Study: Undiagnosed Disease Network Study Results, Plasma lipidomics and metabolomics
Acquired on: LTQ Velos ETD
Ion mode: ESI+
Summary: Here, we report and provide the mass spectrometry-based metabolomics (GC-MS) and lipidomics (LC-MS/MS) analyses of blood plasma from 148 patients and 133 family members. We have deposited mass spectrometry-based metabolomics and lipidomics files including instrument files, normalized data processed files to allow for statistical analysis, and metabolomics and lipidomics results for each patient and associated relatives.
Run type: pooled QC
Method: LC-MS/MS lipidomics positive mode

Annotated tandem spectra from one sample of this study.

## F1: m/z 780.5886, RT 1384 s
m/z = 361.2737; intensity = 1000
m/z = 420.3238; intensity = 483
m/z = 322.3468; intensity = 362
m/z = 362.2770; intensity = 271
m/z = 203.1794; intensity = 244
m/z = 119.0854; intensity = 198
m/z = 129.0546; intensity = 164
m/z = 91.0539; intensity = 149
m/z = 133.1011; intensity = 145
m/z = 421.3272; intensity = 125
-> Composition C45H83NO7P+; not identified further. Likely class: Glycerophospholipids. (p = 1.00).
Assigned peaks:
  91.0539: C7H7+
  119.0854: C9H11+
  129.0546: C6H9O3+
  133.1011: C10H13+
  203.1794: C15H23+
  322.3468: C22H44N+
  361.2737: C23H37O3+

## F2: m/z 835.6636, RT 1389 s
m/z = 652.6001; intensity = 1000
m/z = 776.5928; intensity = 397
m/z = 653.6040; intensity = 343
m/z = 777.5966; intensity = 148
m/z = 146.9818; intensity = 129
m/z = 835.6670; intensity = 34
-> Ion C47H93N2NaO6P+, likely [M+Na]+ of C47H93N2O6P; structure open. (p = 0.94).
Assigned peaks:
  146.9818: C2H5NaO4P+
  776.5928: C44H84NNaO6P+ loss of C3H9N
  835.6670: precursor

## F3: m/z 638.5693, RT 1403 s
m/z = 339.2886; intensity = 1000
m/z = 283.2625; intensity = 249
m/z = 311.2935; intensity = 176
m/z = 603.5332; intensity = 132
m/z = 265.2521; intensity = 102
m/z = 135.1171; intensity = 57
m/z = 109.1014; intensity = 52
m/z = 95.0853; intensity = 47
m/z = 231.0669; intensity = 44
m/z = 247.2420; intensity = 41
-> [M+NH4]+ of DG 18:1_18:1, C39H72O5 (rule-based lipid annotation).
Assigned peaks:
  95.0853: C7H11+
  109.1014: C8H13+
  135.1171: C10H15+
  247.2420: C18H31+
  265.2521: C18H33O+
  283.2625: C18H35O2+
  311.2935: C20H39O2+
  339.2886: C21H39O3+
  603.5332: C39H71O4+ loss of H2O + NH3

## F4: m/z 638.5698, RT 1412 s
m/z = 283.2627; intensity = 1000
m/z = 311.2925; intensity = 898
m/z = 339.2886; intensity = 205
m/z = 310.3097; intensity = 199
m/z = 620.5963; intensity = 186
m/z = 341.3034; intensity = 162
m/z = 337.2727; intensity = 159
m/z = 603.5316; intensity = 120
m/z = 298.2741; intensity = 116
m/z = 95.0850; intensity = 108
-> Fragments are those of a diacylglycerol. Mass fits DG 36:2, C39H72O5, as [M+NH4]+.
Assigned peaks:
  95.0850: C7H11+
  283.2627: C18H35O2+
  298.2741: C18H36NO2+
  310.3097: C20H40NO+
  311.2925: C20H39O2+
  337.2727: C21H37O3+
  339.2886: C21H39O3+
  341.3034: C21H41O3+
  603.5316: C39H71O4+ loss of H2O + NH3

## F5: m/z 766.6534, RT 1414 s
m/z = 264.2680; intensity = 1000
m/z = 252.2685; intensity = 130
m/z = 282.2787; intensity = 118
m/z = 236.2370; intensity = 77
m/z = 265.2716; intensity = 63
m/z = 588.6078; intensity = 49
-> Ion C46H88NO7+, likely [M+H-H2O]+ of C46H89NO8; structure open. (p = 0.99).
Assigned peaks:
  236.2370: C16H30N+
  252.2685: C17H34N+
  264.2680: C18H34N+
  282.2787: C18H36NO+
  588.6078: C40H78NO+

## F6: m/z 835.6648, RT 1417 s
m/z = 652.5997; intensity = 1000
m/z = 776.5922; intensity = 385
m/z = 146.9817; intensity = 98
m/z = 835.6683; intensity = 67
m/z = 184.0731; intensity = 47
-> Lipid SM 42:2;O2 (C47H93N2O6P, [M+Na]+); chains and positions are not fixed. (p = 0.94).
Assigned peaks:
  146.9817: C2H5NaO4P+
  776.5922: C44H84NNaO6P+ loss of C3H9N
  835.6683: precursor

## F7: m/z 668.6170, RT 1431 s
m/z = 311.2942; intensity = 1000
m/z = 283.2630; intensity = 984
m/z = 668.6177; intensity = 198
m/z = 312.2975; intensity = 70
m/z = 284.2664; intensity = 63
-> Ion formula probably C41H82NO5+.
Assigned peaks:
  283.2630: C18H35O2+
  311.2942: C20H39O2+
  668.6177: precursor

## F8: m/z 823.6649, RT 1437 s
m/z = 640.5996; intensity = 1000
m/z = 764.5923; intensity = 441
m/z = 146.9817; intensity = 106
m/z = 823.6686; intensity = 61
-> Ion C46H93N2NaO6P+, likely [M+Na]+ of C46H93N2O6P; structure open. Likely class: Sphingolipids. (p = 0.92).
Assigned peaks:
  146.9817: C2H5NaO4P+
  764.5923: C43H84NNaO6P+ loss of C3H9N
  823.6686: precursor

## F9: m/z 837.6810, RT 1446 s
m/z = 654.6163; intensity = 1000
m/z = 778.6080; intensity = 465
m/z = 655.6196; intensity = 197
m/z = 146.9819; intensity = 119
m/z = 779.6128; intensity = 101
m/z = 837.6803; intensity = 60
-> Ion C47H95N2NaO6P+, likely [M+Na]+ of C47H95N2O6P; structure open. Likely class: Sphingolipids. (p = 0.99).
Assigned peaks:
  146.9819: C2H5NaO4P+
  778.6080: C44H86NNaO6P+ loss of C3H9N
  837.6803: precursor

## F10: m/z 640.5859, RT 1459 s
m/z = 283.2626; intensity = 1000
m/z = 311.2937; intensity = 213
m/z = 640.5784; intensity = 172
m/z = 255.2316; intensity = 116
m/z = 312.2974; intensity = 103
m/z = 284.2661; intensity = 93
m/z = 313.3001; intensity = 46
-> Ion formula probably C39H78NO5+.
Assigned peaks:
  255.2316: C16H31O2+
  283.2626: C18H35O2+
  311.2937: C20H39O2+

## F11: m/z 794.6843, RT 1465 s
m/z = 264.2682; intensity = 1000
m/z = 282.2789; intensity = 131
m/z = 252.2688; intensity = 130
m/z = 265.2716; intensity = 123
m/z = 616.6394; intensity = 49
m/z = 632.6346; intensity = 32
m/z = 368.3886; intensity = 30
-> Ion C48H92NO7+, likely [M+H-H2O]+ of C48H93NO8; structure open. Likely class: Sphingolipids. (p = 0.99).
Assigned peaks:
  252.2688: C17H34N+
  264.2682: C18H34N+
  282.2789: C18H36NO+
  616.6394: C42H82NO+

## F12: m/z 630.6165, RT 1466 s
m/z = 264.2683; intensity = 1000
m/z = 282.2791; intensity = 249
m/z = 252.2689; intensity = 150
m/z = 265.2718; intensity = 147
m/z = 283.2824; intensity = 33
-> Lipid: Cer 18:1;O2/24:1 (C42H81NO3, [M+H-H2O]+).
Assigned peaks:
  252.2689: C17H34N+
  264.2683: C18H34N+
  282.2791: C18H36NO+

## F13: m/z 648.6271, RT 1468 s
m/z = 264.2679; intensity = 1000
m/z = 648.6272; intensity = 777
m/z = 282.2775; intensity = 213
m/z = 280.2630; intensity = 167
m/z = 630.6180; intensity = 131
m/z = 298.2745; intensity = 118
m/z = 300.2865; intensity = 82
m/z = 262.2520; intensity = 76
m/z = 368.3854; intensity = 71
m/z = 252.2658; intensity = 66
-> Lipid: Cer 18:1;O2/24:1 (C42H81NO3, [M+H]+). Double-bond positions are not determined.
Assigned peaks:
  262.2520: C18H32N+
  264.2679: C18H34N+
  280.2630: C18H34NO+
  282.2775: C18H36NO+
  298.2745: C18H36NO2+
  630.6180: C42H80NO2+ loss of H2O
  648.6272: precursor

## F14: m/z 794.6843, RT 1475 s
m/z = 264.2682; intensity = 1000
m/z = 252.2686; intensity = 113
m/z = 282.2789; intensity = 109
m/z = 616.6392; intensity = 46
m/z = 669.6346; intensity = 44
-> Ion C48H92NO7+, likely [M+H-H2O]+ of C48H93NO8; structure open. Likely class: Sphingolipids. (p = 0.98).
Assigned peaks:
  252.2686: C17H34N+
  264.2682: C18H34N+
  282.2789: C18H36NO+
  616.6392: C42H82NO+

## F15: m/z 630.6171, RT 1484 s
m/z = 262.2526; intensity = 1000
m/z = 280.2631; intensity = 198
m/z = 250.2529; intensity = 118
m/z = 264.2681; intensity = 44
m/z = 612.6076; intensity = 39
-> Composition C42H80NO2+; not identified further. (p = 1.00).
Assigned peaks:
  250.2529: C17H32N+
  262.2526: C18H32N+
  264.2681: C18H34N+
  280.2631: C18H34NO+

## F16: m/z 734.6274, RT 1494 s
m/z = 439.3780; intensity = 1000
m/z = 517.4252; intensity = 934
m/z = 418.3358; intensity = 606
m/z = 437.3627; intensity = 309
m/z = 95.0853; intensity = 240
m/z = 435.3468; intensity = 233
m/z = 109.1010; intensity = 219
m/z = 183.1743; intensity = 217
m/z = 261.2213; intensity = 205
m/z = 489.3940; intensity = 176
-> Level 3: TG 42:3 | C45H80O6 | [M+NH4]+.
Assigned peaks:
  95.0853: C7H11+
  109.1010: C8H13+
  183.1743: C12H23O+
  261.2213: C18H29O+
  435.3468: C27H47O4+
  437.3627: C27H49O4+
  439.3780: C27H51O4+
  489.3940: C31H53O4+
  517.4252: C33H57O4+

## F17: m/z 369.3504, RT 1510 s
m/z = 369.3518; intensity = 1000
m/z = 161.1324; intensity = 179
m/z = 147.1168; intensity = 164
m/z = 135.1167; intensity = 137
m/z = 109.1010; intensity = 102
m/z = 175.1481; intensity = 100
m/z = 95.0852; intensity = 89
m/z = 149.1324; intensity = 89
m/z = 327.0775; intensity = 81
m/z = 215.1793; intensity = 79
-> Composition C27H45+; not identified further. Likely class: Steroids and steroid derivatives. (p = 1.00).
Assigned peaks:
  95.0852: C7H11+
  109.1010: C8H13+
  135.1167: C10H15+
  147.1168: C11H15+
  149.1324: C11H17+
  161.1324: C12H17+
  175.1481: C13H19+
  215.1793: C16H23+
  369.3518: precursor

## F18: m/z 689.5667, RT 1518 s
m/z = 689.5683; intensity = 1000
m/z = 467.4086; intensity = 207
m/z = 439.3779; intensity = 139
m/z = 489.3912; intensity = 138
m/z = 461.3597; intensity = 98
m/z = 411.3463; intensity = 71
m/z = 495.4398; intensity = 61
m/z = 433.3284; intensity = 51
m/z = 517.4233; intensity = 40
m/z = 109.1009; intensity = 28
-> Ion formula probably C41H78NaO6+.
Assigned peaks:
  109.1009: C8H13+
  411.3463: C25H47O4+
  433.3284: C25H46NaO4+
  439.3779: C27H51O4+
  461.3597: C27H50NaO4+
  467.4086: C29H55O4+
  489.3912: C29H54NaO4+
  517.4233: C31H58NaO4+
  689.5683: precursor

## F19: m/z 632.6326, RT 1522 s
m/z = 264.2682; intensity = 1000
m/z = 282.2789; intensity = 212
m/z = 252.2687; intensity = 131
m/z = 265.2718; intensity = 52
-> Composition C42H82NO2+; not identified further. (p = 1.00).
Assigned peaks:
  252.2687: C17H34N+
  264.2682: C18H34N+
  282.2789: C18H36NO+

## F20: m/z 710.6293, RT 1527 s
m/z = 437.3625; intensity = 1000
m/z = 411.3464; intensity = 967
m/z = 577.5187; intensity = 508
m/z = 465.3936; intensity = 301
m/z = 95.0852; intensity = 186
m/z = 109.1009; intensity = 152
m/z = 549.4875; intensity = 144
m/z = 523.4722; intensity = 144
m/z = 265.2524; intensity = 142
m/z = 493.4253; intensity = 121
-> [M+NH4]+ of TG 40:1, C43H80O6 (rule-based lipid annotation).
Assigned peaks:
  95.0852: C7H11+
  109.1009: C8H13+
  265.2524: C18H33O+
  411.3464: C25H47O4+
  437.3625: C27H49O4+
  465.3936: C29H53O4+
  493.4253: C31H57O4+
  523.4722: C33H63O4+
  549.4875: C35H65O4+
  577.5187: C37H69O4+

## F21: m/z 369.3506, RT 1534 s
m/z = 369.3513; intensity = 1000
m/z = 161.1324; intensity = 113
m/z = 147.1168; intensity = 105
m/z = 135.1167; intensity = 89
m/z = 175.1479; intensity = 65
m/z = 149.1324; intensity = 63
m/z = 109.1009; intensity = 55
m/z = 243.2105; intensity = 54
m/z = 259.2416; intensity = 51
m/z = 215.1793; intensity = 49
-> Composition C27H45+; not identified further. Likely class: Steroids and steroid derivatives. (p = 1.00).
Assigned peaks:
  109.1009: C8H13+
  135.1167: C10H15+
  147.1168: C11H15+
  149.1324: C11H17+
  161.1324: C12H17+
  175.1479: C13H19+
  215.1793: C16H23+
  243.2105: C18H27+
  259.2416: C19H31+
  369.3513: precursor

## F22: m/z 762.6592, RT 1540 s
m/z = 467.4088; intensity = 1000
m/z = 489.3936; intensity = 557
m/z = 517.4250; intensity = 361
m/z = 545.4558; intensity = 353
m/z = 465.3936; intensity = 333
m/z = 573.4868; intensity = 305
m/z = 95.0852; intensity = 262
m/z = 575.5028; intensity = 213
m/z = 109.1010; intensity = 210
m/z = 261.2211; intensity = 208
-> [M+NH4]+ of TG 44:3, C47H84O6 (rule-based lipid annotation).
Assigned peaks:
  95.0852: C7H11+
  109.1010: C8H13+
  261.2211: C18H29O+
  465.3936: C29H53O4+
  467.4088: C29H55O4+
  489.3936: C31H53O4+
  517.4250: C33H57O4+
  545.4558: C35H61O4+
  573.4868: C37H65O4+
  575.5028: C37H67O4+

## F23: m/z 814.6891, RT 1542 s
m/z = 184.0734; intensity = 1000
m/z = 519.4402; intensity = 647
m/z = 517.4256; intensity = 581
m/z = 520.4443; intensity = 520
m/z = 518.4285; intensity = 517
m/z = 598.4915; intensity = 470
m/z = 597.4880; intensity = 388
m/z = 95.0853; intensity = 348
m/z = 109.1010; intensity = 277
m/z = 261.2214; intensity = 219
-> Level 3: TG 48:5 | C51H88O6 | [M+NH4]+.
Assigned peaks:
  95.0853: C7H11+
  109.1010: C8H13+
  261.2214: C18H29O+
  517.4256: C33H57O4+
  519.4402: C33H59O4+
  597.4880: C39H65O4+

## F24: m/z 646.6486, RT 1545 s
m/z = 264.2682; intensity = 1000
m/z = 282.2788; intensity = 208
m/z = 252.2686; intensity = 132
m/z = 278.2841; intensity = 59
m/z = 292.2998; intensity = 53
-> Level 3: Cer 18:1;O2/25:0 | C43H85NO3 | [M+H-H2O]+.
Assigned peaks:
  252.2686: C17H34N+
  264.2682: C18H34N+
  278.2841: C19H36N+
  282.2788: C18H36NO+
  292.2998: C20H38N+

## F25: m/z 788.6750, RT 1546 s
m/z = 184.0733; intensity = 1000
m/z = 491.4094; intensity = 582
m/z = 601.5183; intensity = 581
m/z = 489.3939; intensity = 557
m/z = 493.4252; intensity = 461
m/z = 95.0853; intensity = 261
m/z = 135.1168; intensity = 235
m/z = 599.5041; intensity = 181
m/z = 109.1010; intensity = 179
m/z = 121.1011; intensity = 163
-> [M+NH4]+ of TG 46:4, C49H86O6 (rule-based lipid annotation).
Assigned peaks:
  95.0853: C7H11+
  109.1010: C8H13+
  121.1011: C9H13+
  135.1168: C10H15+
  489.3939: C31H53O4+
  491.4094: C31H55O4+
  493.4252: C31H57O4+
  599.5041: C39H67O4+
  601.5183: C39H69O4+

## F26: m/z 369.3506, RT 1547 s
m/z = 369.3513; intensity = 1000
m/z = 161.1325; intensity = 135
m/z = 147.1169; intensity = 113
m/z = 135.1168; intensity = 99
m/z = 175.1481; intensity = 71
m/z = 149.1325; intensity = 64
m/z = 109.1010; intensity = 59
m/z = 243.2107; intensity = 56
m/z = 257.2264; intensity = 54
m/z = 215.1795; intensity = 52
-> Composition C27H45+; not identified further. Likely class: Steroids and steroid derivatives. (p = 1.00).
Assigned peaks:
  109.1010: C8H13+
  135.1168: C10H15+
  147.1169: C11H15+
  149.1325: C11H17+
  161.1325: C12H17+
  175.1481: C13H19+
  215.1795: C16H23+
  243.2107: C18H27+
  257.2264: C19H29+
  369.3513: precursor

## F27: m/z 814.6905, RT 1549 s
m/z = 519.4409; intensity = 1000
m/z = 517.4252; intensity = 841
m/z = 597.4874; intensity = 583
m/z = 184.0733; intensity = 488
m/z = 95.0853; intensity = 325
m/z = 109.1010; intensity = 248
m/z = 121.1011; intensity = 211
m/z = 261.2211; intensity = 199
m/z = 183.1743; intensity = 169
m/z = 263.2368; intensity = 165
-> triacylglycerol; TG 48:5; C51H88O6; [M+NH4]+.
Assigned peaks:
  95.0853: C7H11+
  109.1010: C8H13+
  121.1011: C9H13+
  183.1743: C12H23O+
  261.2211: C18H29O+
  263.2368: C18H31O+
  517.4252: C33H57O4+
  519.4409: C33H59O4+
  597.4874: C39H65O4+

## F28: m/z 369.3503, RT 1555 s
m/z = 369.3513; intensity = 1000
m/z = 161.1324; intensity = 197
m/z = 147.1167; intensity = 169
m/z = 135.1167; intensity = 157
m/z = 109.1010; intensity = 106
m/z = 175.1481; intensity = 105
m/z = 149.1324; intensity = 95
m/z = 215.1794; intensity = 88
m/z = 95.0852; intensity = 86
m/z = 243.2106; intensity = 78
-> Composition C27H45+; not identified further. Likely class: Steroids and steroid derivatives. Possibly formed in the source. (p = 1.00).
Assigned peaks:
  95.0852: C7H11+
  109.1010: C8H13+
  135.1167: C10H15+
  147.1167: C11H15+
  149.1324: C11H17+
  161.1324: C12H17+
  175.1481: C13H19+
  215.1794: C16H23+
  243.2106: C18H27+
  369.3513: precursor

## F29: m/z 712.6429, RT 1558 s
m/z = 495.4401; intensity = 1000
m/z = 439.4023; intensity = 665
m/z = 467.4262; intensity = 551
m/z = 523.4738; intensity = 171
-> Composition C43H86NO6+; not identified further. Likely class: Glycerolipids. (p = 1.00).
Assigned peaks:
  495.4401: C31H59O4+

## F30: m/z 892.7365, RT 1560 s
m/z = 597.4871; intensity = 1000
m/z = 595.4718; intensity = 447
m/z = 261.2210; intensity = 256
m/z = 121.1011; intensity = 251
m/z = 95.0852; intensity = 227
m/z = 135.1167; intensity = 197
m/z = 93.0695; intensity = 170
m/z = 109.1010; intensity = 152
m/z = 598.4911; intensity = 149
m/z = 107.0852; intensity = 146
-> triacylglycerol; TG 54:8; C57H94O6; [M+NH4]+.
Assigned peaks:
  93.0695: C7H9+
  95.0852: C7H11+
  107.0852: C8H11+
  109.1010: C8H13+
  121.1011: C9H13+
  135.1167: C10H15+
  261.2210: C18H29O+
  595.4718: C39H63O4+
  597.4871: C39H65O4+

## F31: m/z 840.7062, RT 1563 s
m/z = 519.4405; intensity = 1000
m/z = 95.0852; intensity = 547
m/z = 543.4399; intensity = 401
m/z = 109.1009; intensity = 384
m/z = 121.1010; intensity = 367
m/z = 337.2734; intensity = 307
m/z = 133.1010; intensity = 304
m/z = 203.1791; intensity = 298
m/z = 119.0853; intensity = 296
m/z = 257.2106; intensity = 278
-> Lipid: TG 50:6 (C53H90O6, [M+NH4]+).
Assigned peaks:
  95.0852: C7H11+
  109.1009: C8H13+
  119.0853: C9H11+
  121.1010: C9H13+
  133.1010: C10H13+
  203.1791: C15H23+
  257.2106: C15H29O3+
  337.2734: C21H37O3+
  519.4405: C33H59O4+
  543.4399: C35H59O4+

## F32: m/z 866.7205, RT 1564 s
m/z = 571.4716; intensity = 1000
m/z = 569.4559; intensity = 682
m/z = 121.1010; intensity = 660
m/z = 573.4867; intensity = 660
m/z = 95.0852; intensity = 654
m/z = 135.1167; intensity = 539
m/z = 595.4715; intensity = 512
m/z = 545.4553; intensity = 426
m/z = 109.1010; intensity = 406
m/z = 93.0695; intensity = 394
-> [M+NH4]+ of TG 52:7, C55H92O6 (rule-based lipid annotation).
Assigned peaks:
  93.0695: C7H9+
  95.0852: C7H11+
  109.1010: C8H13+
  121.1010: C9H13+
  135.1167: C10H15+
  545.4553: C35H61O4+
  569.4559: C37H61O4+
  571.4716: C37H63O4+
  573.4867: C37H65O4+
  595.4715: C39H63O4+

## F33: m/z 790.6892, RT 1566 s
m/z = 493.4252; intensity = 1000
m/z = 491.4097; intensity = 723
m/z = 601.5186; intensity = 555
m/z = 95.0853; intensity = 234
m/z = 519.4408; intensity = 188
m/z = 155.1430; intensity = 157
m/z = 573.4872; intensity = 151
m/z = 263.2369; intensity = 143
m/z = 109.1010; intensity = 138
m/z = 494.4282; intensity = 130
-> triacylglycerol; TG 46:3; C49H88O6; [M+NH4]+.
Assigned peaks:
  95.0853: C7H11+
  109.1010: C8H13+
  155.1430: C10H19O+
  263.2369: C18H31O+
  491.4097: C31H55O4+
  493.4252: C31H57O4+
  519.4408: C33H59O4+
  573.4872: C37H65O4+
  601.5186: C39H69O4+

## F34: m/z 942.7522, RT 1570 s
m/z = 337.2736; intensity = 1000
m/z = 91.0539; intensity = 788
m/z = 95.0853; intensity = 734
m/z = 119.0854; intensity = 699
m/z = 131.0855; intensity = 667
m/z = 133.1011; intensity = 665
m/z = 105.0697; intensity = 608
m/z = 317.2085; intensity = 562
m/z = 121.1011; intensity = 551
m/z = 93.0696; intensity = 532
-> Lipid: TG 58:11 (C61H96O6, [M+NH4]+).
Assigned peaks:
  91.0539: C7H7+
  93.0696: C7H9+
  95.0853: C7H11+
  105.0697: C8H9+
  119.0854: C9H11+
  121.1011: C9H13+
  131.0855: C10H11+
  133.1011: C10H13+
  337.2736: C21H37O3+

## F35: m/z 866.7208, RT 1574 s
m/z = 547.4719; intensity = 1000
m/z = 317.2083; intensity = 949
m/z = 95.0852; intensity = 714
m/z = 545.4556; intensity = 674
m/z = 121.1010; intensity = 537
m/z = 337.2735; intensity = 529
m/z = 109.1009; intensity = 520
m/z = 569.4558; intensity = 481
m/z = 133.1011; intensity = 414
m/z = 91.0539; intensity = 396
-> triacylglycerol; TG 52:7; C55H92O6; [M+NH4]+.
Assigned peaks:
  91.0539: C7H7+
  95.0852: C7H11+
  109.1009: C8H13+
  121.1010: C9H13+
  133.1011: C10H13+
  337.2735: C21H37O3+
  545.4556: C35H61O4+
  547.4719: C35H63O4+
  569.4558: C37H61O4+

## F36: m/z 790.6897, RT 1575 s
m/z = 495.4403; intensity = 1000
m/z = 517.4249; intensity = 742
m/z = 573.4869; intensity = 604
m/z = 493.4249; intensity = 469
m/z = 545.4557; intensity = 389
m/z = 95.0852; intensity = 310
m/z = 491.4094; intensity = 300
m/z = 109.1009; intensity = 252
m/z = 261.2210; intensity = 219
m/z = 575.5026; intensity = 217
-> Lipid: TG 46:3 (C49H88O6, [M+NH4]+).
Assigned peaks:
  95.0852: C7H11+
  109.1009: C8H13+
  261.2210: C18H29O+
  491.4094: C31H55O4+
  493.4249: C31H57O4+
  495.4403: C31H59O4+
  517.4249: C33H57O4+
  545.4557: C35H61O4+
  573.4869: C37H65O4+
  575.5026: C37H67O4+

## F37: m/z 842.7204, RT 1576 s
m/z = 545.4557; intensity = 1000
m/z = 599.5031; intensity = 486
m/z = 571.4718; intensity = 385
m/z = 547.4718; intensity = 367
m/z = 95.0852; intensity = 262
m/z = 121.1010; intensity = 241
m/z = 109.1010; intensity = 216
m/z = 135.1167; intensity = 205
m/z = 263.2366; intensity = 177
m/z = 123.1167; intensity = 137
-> [M+NH4]+ of TG 50:5, C53H92O6 (rule-based lipid annotation).
Assigned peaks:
  95.0852: C7H11+
  109.1010: C8H13+
  121.1010: C9H13+
  123.1167: C9H15+
  135.1167: C10H15+
  263.2366: C18H31O+
  545.4557: C35H61O4+
  547.4718: C35H63O4+
  571.4718: C37H63O4+
  599.5031: C39H67O4+

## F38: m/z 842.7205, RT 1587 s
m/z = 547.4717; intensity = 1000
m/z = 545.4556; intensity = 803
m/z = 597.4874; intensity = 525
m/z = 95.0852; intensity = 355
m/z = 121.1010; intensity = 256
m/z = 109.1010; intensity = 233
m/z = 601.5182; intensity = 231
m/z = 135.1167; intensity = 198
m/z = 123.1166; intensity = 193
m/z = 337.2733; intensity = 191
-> triacylglycerol; TG 50:5; C53H92O6; [M+NH4]+.
Assigned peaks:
  95.0852: C7H11+
  109.1010: C8H13+
  121.1010: C9H13+
  123.1166: C9H15+
  135.1167: C10H15+
  337.2733: C21H37O3+
  545.4556: C35H61O4+
  547.4717: C35H63O4+
  597.4874: C39H65O4+
  601.5182: C39H69O4+
